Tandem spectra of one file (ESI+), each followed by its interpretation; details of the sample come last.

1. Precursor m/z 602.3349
{"ions": [[246.091, 0.32], [244.165, 0.63, "C11H22N3O3+"], [218.096, 0.40], [187.108, 0.32, "C8H15N2O3+"], [170.093, 0.43, "C7H12N3O2+"], [147.112, 0.22, "C6H15N2O2+"], [129.102, 0.29, "C6H13N2O+"], [116.070, 0.24, "C5H10NO2+"], [110.071, 0.30, "C5H8N3+"], [101.071, 0.24, "C4H9N2O+"], [86.097, 1.00, "C5H12N+"], [84.081, 0.26, "C5H10N+"], [72.081, 0.45, "C4H10N+"], [70.065, 0.74, "C4H8N+"]]}
Call: Ion C26H48N7O7S+, likely [M+H]+ of C26H47N7O7S; structure open. Likely class: Polypeptides. Confidence 0.99. RT = 1.7 min.
Chance of each structure for C26H47N7O7S [M+H]+: CCC(C)C(NC(=O)C(CCSC)NC(=O)C(N)CC(N)=O)C(=O)N1CCCC1C(=O)NC(CCCCN)C(=O)O (in silico): 7%; CSCCC(NC(=O)C(N)CC(N)=O)C(=O)NC(CC(C)C)C(=O)N1CCCC1C(=O)NC(CCCCN)C(=O)O (in silico): 3%; none of these: 90%

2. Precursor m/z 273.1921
{"ions": [[273.192, 1.00, "precursor"], [256.166, 0.10, "C12H22N3O3+ loss of NH3"], [215.147, 0.07], [214.144, 0.51, "C11H20NO3+ loss of CH5N3"], [213.160, 0.10, "C11H21N2O2+ loss of CH4N2O"], [168.138, 0.21, "C10H18NO+"], [161.112, 0.04], [160.108, 0.78, "C6H14N3O2+"], [142.098, 0.07, "C6H12N3O+"], [120.081, 0.04], [100.076, 0.12, "C5H10NO+"], [86.097, 0.25, "C5H12N+"], [72.081, 0.06, "C4H10N+"], [70.065, 0.07, "C4H8N+"]]}
Call: Ion C12H25N4O3+, likely [M+H]+ of C12H24N4O3; structure open. Confidence 0.96. RT = 1.8 min.
Chance of each structure for C12H24N4O3 [M+H]+: CCC(C)C(NC(=O)CCCCNC(=N)N)C(=O)O (in silico): 18%; CC(C)CC(NC(=O)CCCCNC(=N)N)C(=O)O (in silico): 4%; none of these: 78%

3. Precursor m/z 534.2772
{"ions": [[215.139, 0.40, "C10H19N2O3+"], [201.123, 0.13, "C9H17N2O3+"], [173.128, 0.18, "C8H17N2O2+"], [170.092, 0.14, "C7H12N3O2+"], [136.076, 0.18, "C8H10NO+"], [120.081, 0.13], [116.071, 0.12, "C5H10NO2+"], [110.071, 0.16, "C5H8N3+"], [86.097, 1.00, "C5H12N+"], [84.081, 0.14, "C5H10N+"], [84.044, 0.13, "C4H6NO+"], [74.060, 0.15, "C3H8NO+"], [72.081, 0.41, "C4H10N+"], [70.065, 0.45, "C4H8N+"]]}
Call: The ion is C22H40N5O10+. Confidence 0.91. RT = 1.8 min

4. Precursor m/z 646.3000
{"ions": [[343.159, 0.23], [230.077, 0.32], [215.139, 0.14, "C10H19N2O3+"], [213.087, 0.21, "C9H13N2O4+"], [202.082, 0.20, "C7H12N3O4+"], [201.123, 0.13, "C9H17N2O3+"], [187.107, 0.19, "C8H15N2O3+"], [129.102, 0.15, "C6H13N2O+"], [116.071, 0.28, "C5H10NO2+"], [87.055, 0.18, "C3H7N2O+"], [86.097, 1.00, "C5H12N+"], [84.045, 0.12, "C4H6NO+"], [72.081, 0.45, "C4H10N+"], [70.066, 0.72, "C4H8N+"]]}
Call: Ion C26H44N7O12+, likely [M+H]+ of C26H43N7O12; structure open. Likely class: Carboxylic acids and derivatives. Confidence 0.92. RT = 1.7 min

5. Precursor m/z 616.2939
{"ions": [[287.098, 0.50], [217.119, 0.96], [215.139, 0.11, "C10H19N2O3+"], [172.072, 0.29, "C6H10N3O3+"], [129.102, 0.14, "C6H13N2O+"], [127.050, 0.09, "C5H7N2O2+"], [110.071, 0.10, "C5H8N3+"], [102.055, 0.09, "C4H8NO2+"], [86.097, 0.58, "C5H12N+"], [84.081, 0.09, "C5H10N+"], [84.045, 0.10, "C4H6NO+"], [74.060, 0.13, "C3H8NO+"], [72.081, 0.21, "C4H10N+"], [70.065, 1.00, "C4H8N+"]]}
Call: Ion C25H42N7O11+, likely [M+H]+ of C25H41N7O11; structure open. Confidence 0.95. RT = 1.7 min

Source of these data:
Organism: Mus musculus
Mass spectrometer: Q Exactive
Material: feces
Strain: C57BL/6N
Method: C18 UHPLC, Q Exactive, positive mode
Data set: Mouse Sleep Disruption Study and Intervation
Tags: Sleep Disruption
Repository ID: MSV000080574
